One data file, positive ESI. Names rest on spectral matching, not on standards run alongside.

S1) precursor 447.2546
130.065: 6 C9H8N+ indolylmethyl (quinolinium)
144.080: 7 C10H10N+
181.078: 11
182.087: 12
183.091: 5
206.090: 8
207.102: 9
208.110: 6 C15H14N+
219.098: 9
220.103: 6
221.109: 5 C15H13N2+
222.128: 13 C16H16N+
231.092: 5 C16H11N2+
232.100: 39
233.106: 28 C16H13N2+
234.120: 13
245.107: 9 C17H13N2+
247.124: 100 C17H15N2+
248.127: 36
249.135: 5
259.124: 9 C18H15N2+
260.126: 6
-> Level 2: Nb-methylusambarensine | C30H31N4 | [M]+ | CC=C1C[N+]2(C)CCc3c([nH]c4ccccc34)C2CC1Cc1nccc2c1[nH]c1ccccc12. Belongs to Harmala alkaloids.

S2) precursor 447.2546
130.065: 12 C9H8N+
144.080: 10 C10H10N+
154.065: 13 C11H8N+
180.080: 9 C13H10N+
181.080: 13
182.085: 18
193.086: 9
204.081: 10 C15H10N+
205.083: 10
206.089: 31
207.098: 17
219.094: 17
220.101: 11
231.091: 40 C16H11N2+
232.099: 100
233.105: 53 C16H13N2+
234.112: 11
245.107: 19 C17H13N2+
246.113: 9
247.122: 37 C17H15N2+
248.126: 13
259.122: 10 C18H15N2+
-> C30H31N4, [M]+: Nb-methylusambarensine or an isomer (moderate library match). CC=C1C[N+]2(C)CCc3c([nH]c4ccccc34)C2CC1Cc1nccc2c1[nH]c1ccccc12. Compound class: Alkaloids and derivatives / Harmala alkaloids.

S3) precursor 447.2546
144.080: 3
182.091: 3
183.092: 3
185.106: 3
222.127: 11 C16H16N+
223.131: 4
232.098: 3
233.107: 3
234.126: 8 C17H16N+
235.129: 3
247.123: 100 C17H15N2+
248.127: 36
249.138: 10 C17H17N2+
250.142: 3
260.130: 6
261.136: 5 C18H17N2+
265.170: 5 C18H21N2+
404.211: 9 C28H26N3+
405.215: 6
416.213: 4 C29H26N3+
417.214: 4
447.255: 15 C30H31N4+ (precursor)
-> The ion is C30H31N4+. Likely class: Harmala alkaloids.

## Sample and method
Material: standard: Nb-methylusambarensine
Method: Agilent 6530 ESI-Q-TOF positive mode, C18, MS/MS 30/50/70 eV
Run type: standard
Extract: methanol
Title: MetaboLights MTBLS142 - GNPS Collected tandem mass spectrometry data on monoterpene indole alkaloids from natural product chemistry research
Keywords: GNPS Metabolomics MetaboLights
